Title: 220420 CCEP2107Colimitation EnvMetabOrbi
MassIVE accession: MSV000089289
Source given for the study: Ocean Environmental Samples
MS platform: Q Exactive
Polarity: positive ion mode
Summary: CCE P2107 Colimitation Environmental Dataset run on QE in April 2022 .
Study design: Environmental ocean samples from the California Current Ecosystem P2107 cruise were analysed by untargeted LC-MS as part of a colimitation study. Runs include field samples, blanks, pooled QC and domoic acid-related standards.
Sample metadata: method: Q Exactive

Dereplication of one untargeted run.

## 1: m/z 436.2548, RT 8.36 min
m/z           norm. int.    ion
111.044       100           C6H7O2+
115.075       22            C6H11O2+
129.055       38            C6H9O3+
143.070       62            C7H11O3+
161.081       43            C7H13O4+
183.102       16            C10H15O3+
187.097       33            C9H15O4+
201.112       31            C10H17O4+
215.128       75            C11H19O4+
401.217       77            C20H33O8+ loss of H2O + NH3
C20H38NO9+; most likely C20H34O9 as [M+NH4]+. No structure assigned. Estimated probability 1.00.

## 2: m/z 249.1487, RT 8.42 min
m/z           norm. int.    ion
123.044       20            C7H7O2+
171.117       18            C13H15+ loss of C2H6O3
175.112       18            C12H15O+ loss of C3H6O2
189.091       19            C12H13O2+ loss of C3H8O
189.127       24            C13H17O+ loss of C2H4O2
207.138       24            C13H19O2+ loss of C2H2O
217.087       12
217.122       28            C14H17O2+ loss of CH4O
231.138       11            C15H19O2+ loss of H2O
249.149       100           C15H21O3+ (precursor)
The ion is C15H21O3+. Estimated probability 1.00.

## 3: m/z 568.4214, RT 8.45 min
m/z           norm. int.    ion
95.086        10            C7H11+
99.044        36            C5H7O2+
104.107       8             C5H14NO+
133.101       6             C10H13+
170.118       12            C9H16NO2+
184.074       11            C9H12O4+•
326.233       7             C18H32NO4+
532.401       7             C32H54NO5+ loss of 2 H2O
550.411       21            C32H56NO6+ loss of H2O
568.422       100           C32H58NO7+ (precursor)
The ion is C32H58NO7+. Estimated probability 0.97.

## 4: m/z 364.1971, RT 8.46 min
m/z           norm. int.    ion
93.070        3
107.086       3
111.044       6             C6H7O2+
115.076       3
119.086       3
155.071       19            C8H11O3+
187.097       100           C9H15O4+
301.180       3
329.175       5
347.185       7
C16H30NO8+; most likely C16H26O8 as [M+NH4]+. No structure assigned. Estimated probability 0.91.
Possible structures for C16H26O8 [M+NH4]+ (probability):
COC(=O)CCCCC(=O)OCCOC(=O)CCCCC(=O)OC (in silico) (0.13)
COC(=O)CCCCC(=O)COCOC(=O)CCCCC(=O)OC (0.05)
something else (0.82)

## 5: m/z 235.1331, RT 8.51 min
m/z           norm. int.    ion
119.086       28            C9H11+
143.086       63            C11H11+ loss of C3H8O3
151.075       40            C9H11O2+ loss of C5H8O
163.076       100           C10H11O2+ loss of C4H8O
175.076       36            C11H11O2+ loss of C3H8O
175.112       62            C12H15O+ loss of C2H4O2
183.102       46            C10H15O3+ loss of C4H4
203.107       98            C13H15O2+ loss of CH4O
207.138       60            C13H19O2+ loss of CO
235.133       56            C14H19O3+ (precursor)
The ion is C14H19O3+. Estimated probability 1.00.

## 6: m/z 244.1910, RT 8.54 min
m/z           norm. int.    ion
81.070        51            C6H9+
83.086        56            C6H11+
95.086        28            C7H11+
97.101        57            C7H13+
107.086       30            C8H11+
121.101       36            C9H13+
163.148       100           C12H19+ loss of CH7NO3
181.159       86            C12H21O+ loss of CH5NO2
209.154       19            C13H21O2+ loss of H2O + NH3
227.164       21            C13H23O3+ loss of NH3
The ion is C13H26NO3+. Estimated probability 1.00.

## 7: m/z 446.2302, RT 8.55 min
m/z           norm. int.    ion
79.055        14            C6H7+
81.070        11            C6H9+
91.054        11            C7H7+
93.070        18            C7H9+
95.086        10            C7H11+
105.070       9             C8H9+
119.086       11            C9H11+
121.101       10            C9H13+
133.101       10            C10H13+
305.212       100           C19H29O3+
Fragments are those of a lysophosphatidylethanolamine. Mass fits LPE 16:4, C21H36NO7P, as [M+H]+.

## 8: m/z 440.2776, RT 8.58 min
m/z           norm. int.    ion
86.097        16            C5H12N+
104.107       88            C5H14NO+
125.000       6             C2H6O4P+
184.074       100           C5H15NO4P+
257.212       5             C15H29O3+
345.170       4
391.175       5
405.186       4
422.268       10            C20H41NO6P+ loss of H2O
440.278       20            C20H43NO7P+ (precursor)
LPC 12:0, C20H42NO7P, [M+H]+; lysophosphatidylcholine by its class-specific fragments.

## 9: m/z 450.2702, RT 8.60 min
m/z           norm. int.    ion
101.060       22            C5H9O2+
111.044       81            C6H7O2+
115.075       20            C6H11O2+
129.055       45            C6H9O3+
143.070       74            C7H11O3+
147.065       16            C6H11O4+
161.081       62            C7H13O4+
183.102       19            C10H15O3+
201.112       40            C10H17O4+
215.128       100           C11H19O4+
C21H40NO9+; most likely C21H36O9 as [M+NH4]+. No structure assigned. Estimated probability 0.98.

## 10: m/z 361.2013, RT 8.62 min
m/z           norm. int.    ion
99.044        8             C5H7O2+
127.039       100           C6H7O3+
149.060       6             C9H9O2+
159.117       9             C12H15+
255.102       6
269.154       16            C18H21O2+ loss of C3H8O3
273.112       11            C16H17O4+ loss of C5H12O
311.164       8             C20H23O3+ loss of CH6O2
329.175       21            C20H25O4+ loss of CH4O
361.201       67            C21H29O5+ (precursor)
The ion is C21H29O5+. Estimated probability 1.00.

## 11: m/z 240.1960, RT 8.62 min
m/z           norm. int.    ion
111.044       70            C6H7O2+
128.144       11            C8H18N+
130.159       100           C8H20N+
240.196       8             C14H26NO2+ (precursor)
C14H26NO2+; most likely C14H25NO2 as [M+H]+. No structure assigned. Estimated probability 0.92.
Possible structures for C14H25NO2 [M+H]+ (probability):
[5-[(octylamino)methyl]furan-2-yl]methanol, CCCCCCCCNCc1ccc(CO)o1 (0.45)
[5-[(dibutylamino)methyl]furan-2-yl]methanol, CCCCN(CCCC)Cc1ccc(CO)o1 (0.24)
[5-[[bis(2-methylpropyl)amino]methyl]furan-2-yl]methanol, CC(C)CN(Cc1ccc(CO)o1)CC(C)C (0.04)
something else (0.27)

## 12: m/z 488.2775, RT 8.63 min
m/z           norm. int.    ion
86.097        19            C5H12N+
93.070        2
104.107       89            C5H14NO+
121.101       2
125.000       8             C2H6O4P+
184.074       100           C5H15NO4P+
385.236       6             C17H38O7P+
470.268       8             C24H41NO6P+ loss of H2O
488.279       16            C24H43NO7P+ (precursor)
lysophosphatidylcholine; LPC 16:4; C24H42NO7P; [M+H]+.

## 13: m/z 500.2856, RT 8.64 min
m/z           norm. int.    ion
91.054        40            C7H7+
105.070       27            C8H9+
131.086       60            C10H11+
133.101       28            C10H13+
143.086       32            C11H11+
145.101       100           C11H13+
169.101       40            C13H13+
187.148       27            C14H19+
211.148       36            C16H19+
229.159       26            C16H21O+
C25H42NO9+; most likely C25H38O9 as [M+NH4]+. No structure assigned. Estimated probability 0.99.

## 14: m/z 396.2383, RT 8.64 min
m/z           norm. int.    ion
83.049        92            C5H7O+
93.070        22            C7H9+
95.049        55            C6H7O+
95.086        34            C7H11+
121.101       37            C9H13+
123.080       20            C8H11O+
139.112       39            C9H15O+
165.091       100           C10H13O2+
179.143       29            C12H19O+
378.228       26            C21H32NO5+ loss of H2O
The ion is C21H34NO6+. Estimated probability 1.00.

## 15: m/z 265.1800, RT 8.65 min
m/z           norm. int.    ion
100.076       44
111.044       24            C6H7O2+
123.081       21            C8H11O+
127.075       20            C7H11O2+
135.081       13            C9H11O+
187.112       12            C13H15O+ loss of C3H10O2
189.127       26            C13H17O+ loss of C3H8O2
205.123       18            C13H17O2+ loss of C3H8O
233.154       100           C15H21O2+ loss of CH4O
265.180       27            C16H25O3+ (precursor)
The ion is C16H25O3+. Estimated probability 1.00.

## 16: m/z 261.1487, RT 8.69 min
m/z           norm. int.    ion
91.054        9             C7H7+
131.086       10            C10H11+
133.101       9             C10H13+
145.101       11            C11H13+
149.096       11            C10H13O+
177.091       19            C11H13O2+ loss of C5H8O
187.112       27            C13H15O+ loss of C3H6O2
201.128       18            C14H17O+ loss of C2H4O2
205.086       46            C12H13O3+ loss of C4H8
261.149       100           C16H21O3+ (precursor)
The ion is C16H21O3+. Estimated probability 1.00.

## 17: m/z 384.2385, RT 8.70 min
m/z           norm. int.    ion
91.054        94            C7H7+
93.070        71            C7H9+
117.070       97            C9H9+
119.086       68            C9H11+
129.070       69            C10H9+
131.086       100           C10H11+
143.086       72            C11H11+
145.101       66            C11H13+
157.101       65            C12H13+
183.117       78            C14H15+
C20H34NO6+; most likely C20H30O6 as [M+NH4]+. No structure assigned. Estimated probability 0.98.

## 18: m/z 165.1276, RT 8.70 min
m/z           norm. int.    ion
79.054        2             C6H7+ loss of C5H10O
81.070        11            C6H9+ loss of C5H8O
93.070        2             C7H9+ loss of C4H8O
95.086        4             C7H11+ loss of C4H6O
105.070       10            C8H9+ loss of C3H8O
109.065       16            C7H9O+ loss of C4H8
119.086       5             C9H11+ loss of C2H6O
121.101       10            C9H13+ loss of C2H4O
147.117       4             C11H15+ loss of H2O
165.128       100           C11H17O+ (precursor)
The ion is C11H17O+. Estimated probability 1.00.

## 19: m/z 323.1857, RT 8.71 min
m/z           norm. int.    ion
75.044        63            C3H7O2+
81.070        51            C6H9+
107.049       95            C7H7O+
133.101       52            C10H13+
157.102       50            C12H13+
175.112       54            C12H15O+
189.091       61            C12H13O2+
203.143       76            C14H19O+
245.154       100           C16H21O2+ loss of C2H6O3
305.175       100           C18H25O4+ loss of H2O
The ion is C18H27O5+. Estimated probability 0.99.

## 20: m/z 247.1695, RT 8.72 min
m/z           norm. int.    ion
97.101        9             C7H13+
124.087       12
125.096       10            C8H13O+
147.081       11            C10H11O+
173.133       13            C13H17+ loss of C3H6O2
187.112       13            C13H15O+ loss of C3H8O
187.148       10            C14H19+ loss of C2H4O2
189.128       17            C13H17O+ loss of C3H6O
229.159       19            C16H21O+ loss of H2O
247.170       100           C16H23O2+ (precursor)
The ion is C16H23O2+. Estimated probability 0.99.

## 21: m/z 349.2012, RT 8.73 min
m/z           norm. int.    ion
81.070        19            C6H9+
93.070        16            C7H9+
117.070       16            C9H9+
119.086       19            C9H11+
131.086       23            C10H11+
133.101       17            C10H13+
143.086       20            C11H11+
145.101       20            C11H13+
157.101       17            C12H13+
349.200       100           C20H29O5+ (precursor)
The ion is C20H29O5+. Estimated probability 1.00.

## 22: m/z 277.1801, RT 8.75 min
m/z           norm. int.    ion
81.070        30            C6H9+
93.070        22            C7H9+
119.086       24            C9H11+
137.060       100           C8H9O2+
143.086       20            C11H11+
157.101       20            C12H13+
161.096       28            C11H13O+
163.112       23            C11H15O+
171.138       21            C10H19O2+
277.180       44            C17H25O3+ (precursor)
The ion is C17H25O3+. Estimated probability 1.00.

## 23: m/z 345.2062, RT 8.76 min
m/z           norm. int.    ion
105.070       13            C8H9+
121.101       7             C9H13+
123.081       6             C8H11O+
133.065       10            C9H9O+
137.096       9             C9H13O+
161.096       6             C11H13O+
165.091       100           C10H13O2+
257.117       7             C16H17O3+ loss of C5H12O
327.196       6             C21H27O3+ loss of H2O
345.206       83            C21H29O4+ (precursor)
The ion is C21H29O4+. Estimated probability 1.00.

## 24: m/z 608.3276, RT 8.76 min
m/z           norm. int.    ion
101.060       18            C5H9O2+
111.044       54            C6H7O2+
129.055       29            C6H9O3+
169.086       18            C9H13O3+
187.097       100           C9H15O4+
201.112       17            C10H17O4+
245.139       22            C12H21O5+
387.202       33            C19H31O8+
445.243       12            C22H37O9+
573.292       24            C28H45O12+ loss of H2O + NH3
C28H50NO13+; most likely C28H46O13 as [M+NH4]+. No structure assigned. Estimated probability 0.98.

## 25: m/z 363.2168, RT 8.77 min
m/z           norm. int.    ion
81.070        28            C6H9+
93.070        22            C7H9+
101.060       42            C5H9O2+
107.086       35            C8H11+
119.086       23            C9H11+
161.096       35            C11H13O+
189.091       31            C12H13O2+
221.117       100           C13H17O3+
345.207       57            C21H29O4+ loss of H2O
363.216       51            C21H31O5+ (precursor)
C21H31O5+; most likely C21H30O5 as [M+H]+. No structure assigned. Estimated probability 0.83.

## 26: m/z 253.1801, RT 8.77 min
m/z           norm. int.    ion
95.049        92            C6H7O+
107.086       21            C8H11+
119.086       22            C9H11+
121.101       21            C9H13+
127.075       100           C7H11O2+
133.101       21            C10H13+
163.112       26            C11H15O+ loss of C4H10O2
179.143       37            C12H19O+ loss of C3H6O2
193.122       41            C12H17O2+ loss of C3H8O
221.154       39            C14H21O2+ loss of CH4O
The ion is C15H25O3+. Estimated probability 1.00.

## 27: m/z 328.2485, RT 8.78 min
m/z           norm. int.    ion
81.070        5
95.086        5
99.080        5
123.080       5             C8H11O+
140.107       30            C8H14NO+
141.091       5
158.118       100           C8H16NO2+
176.128       44            C8H18NO3+
310.238       11            C18H32NO3+ loss of H2O
328.248       29            C18H34NO4+ (precursor)
C18H33NO4, [M+H]+: CC(C)CC1NC(=O)CCCCCCCC(C)OC(=O)CC1O or an isomer (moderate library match).

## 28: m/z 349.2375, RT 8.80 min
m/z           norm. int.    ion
81.070        80            C6H9+
91.054        94            C7H7+
93.070        95            C7H9+
95.086        82            C7H11+
105.070       82            C8H9+
117.070       89            C9H9+
119.086       82            C9H11+
129.070       82            C10H9+
131.086       100           C10H11+
133.101       86            C10H13+
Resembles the [M+H]+ spectrum of Hydrocortisone (CC12CCC(=O)C=C1CCC1C2C(O)CC2(C)C1CCC2(O)C(=O)CO, m/z 363.2166); the precursor differs by +H2 -O. Likely C21H32O4, observed as [M+H]+. The scaffold is a hypothesis.

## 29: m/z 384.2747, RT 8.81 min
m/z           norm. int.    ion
91.054        72            C7H7+
117.070       98            C9H9+
119.086       45            C9H11+
131.086       68            C10H11+
133.101       82            C10H13+
145.101       45            C11H13+
157.101       46            C12H13+
161.096       100           C11H13O+
183.117       58            C14H15+
201.127       47            C14H17O+
The ion is C21H38NO5+. Estimated probability 0.99.

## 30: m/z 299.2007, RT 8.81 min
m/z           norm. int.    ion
131.086       20            C10H11+
157.101       20            C12H13+
169.101       22            C13H13+
183.117       22            C14H15+
185.096       43            C13H13O+
211.112       27            C15H15O+ loss of C5H12O
229.123       61            C15H17O2+ loss of C5H10
267.080       20
281.190       35            C20H25O+ loss of H2O
299.201       100           C20H27O2+ (precursor)
The ion is C20H27O2+. Estimated probability 1.00.

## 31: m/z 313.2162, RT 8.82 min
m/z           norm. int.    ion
129.070       36            C10H9+
143.086       35            C11H11+
157.101       31            C12H13+
169.101       30            C13H13+
171.117       33            C13H15+
183.117       29            C14H15+
239.180       30            C18H23+ loss of C3H6O2
263.180       37            C20H23+ loss of CH6O2
281.191       72            C20H25O+ loss of CH4O
313.216       100           C21H29O2+ (precursor)
The ion is C21H29O2+. Estimated probability 1.00.

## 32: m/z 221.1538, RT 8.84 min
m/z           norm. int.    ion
105.070       6             C8H9+
119.086       8             C9H11+
121.101       56            C9H13+
123.081       34            C8H11O+ loss of C6H10O
145.101       7             C11H13+ loss of C3H8O2
147.117       100           C11H15+ loss of C3H6O2
163.112       62            C11H15O+ loss of C3H6O
165.091       45            C10H13O2+ loss of C4H8
189.128       73            C13H17O+ loss of CH4O
221.154       79            C14H21O2+ (precursor)
The ion is C14H21O2+. Estimated probability 1.00.

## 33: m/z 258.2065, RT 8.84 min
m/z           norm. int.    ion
81.070        22            C6H9+
83.086        23            C6H11+
97.101        19            C7H13+
107.086       18            C8H11+
121.101       17            C9H13+
163.148       81            C12H19+ loss of C2H9NO3
181.159       83            C12H21O+ loss of C2H7NO2
198.185       19            C12H24NO+ loss of C2H4O2
199.170       100           C12H23O2+ loss of C2H5NO
258.207       16            C14H28NO3+ (precursor)
The ion is C14H28NO3+. Estimated probability 1.00.

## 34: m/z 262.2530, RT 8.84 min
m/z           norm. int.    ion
81.070        15            C6H9+
93.070        11            C7H9+
95.086        20            C7H11+
105.070       13            C8H9+
107.086       18            C8H11+
119.086       13            C9H11+
121.101       12            C9H13+
124.112       9             C8H14N+
245.227       8             C18H29+ loss of NH3
262.253       100           C18H32N+ (precursor)
The ion is C18H32N+. Estimated probability 1.00.

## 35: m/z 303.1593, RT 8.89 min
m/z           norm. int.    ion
119.086       38            C9H11+
121.101       55            C9H13+
131.086       38            C10H11+
133.101       43            C10H13+
197.133       38            C15H17+
203.143       45            C14H19O+
221.154       39            C14H21O2+ loss of C4H2O2
243.138       43            C16H19O2+ loss of C2H4O2
285.149       39            C18H21O3+ loss of H2O
303.159       100           C18H23O4+ (precursor)
The ion is C18H23O4+. Estimated probability 0.99.

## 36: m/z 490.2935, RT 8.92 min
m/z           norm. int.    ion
86.097        20            C5H12N+
104.107       84            C5H14NO+
125.000       8             C2H6O4P+
184.074       100           C5H15NO4P+
295.133       3
472.283       7             C24H43NO6P+ loss of H2O
490.293       16            C24H45NO7P+ (precursor)
LPC 16:3, C24H44NO7P, [M+H]+; lysophosphatidylcholine by its class-specific fragments. The chain is known only by its carbons and double bonds.

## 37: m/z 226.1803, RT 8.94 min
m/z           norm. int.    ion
81.070        29            C6H9+
83.086        25            C6H11+
95.086        25            C7H11+
97.101        16            C7H13+
107.086       20            C8H11+
121.101       18            C9H13+
163.148       36            C12H19+ loss of CH5NO2
180.175       80            C12H22N+ loss of CH2O2
208.170       21            C13H22NO+ loss of H2O
226.180       100           C13H24NO2+ (precursor)
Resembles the [M+H-H2O]+ spectrum of Brassylic acid (O=C(O)CCCCCCCCCCCC(=O)O, m/z 227.1642); the precursor differs by +HN -O. That gives C13H24NO2+. Likely change: O replaced by NH (such as acid to amide). The scaffold is a hypothesis.

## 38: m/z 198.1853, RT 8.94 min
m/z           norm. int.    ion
81.070        29            C6H9+
83.086        69            C6H11+
97.101        51            C7H13+
100.076       22            C5H10NO+ loss of C7H14
107.086       31            C8H11+ loss of C4H13NO
114.091       24            C6H12NO+ loss of C6H12
121.101       23            C9H13+ loss of C3H11NO
163.148       94            C12H19+ loss of H2O + NH3
181.159       55            C12H21O+ loss of NH3
198.185       100           C12H24NO+ (precursor)
Level 3: related to the [M+H-H2O]+ ion of 3-hydroxylauric acid, CCCCCCCCCC(O)CC(=O)O, with +HN -O (-0.9840 Da). Ion formula C12H24NO+. Most simply O replaced by NH (such as acid to amide), position undetermined.
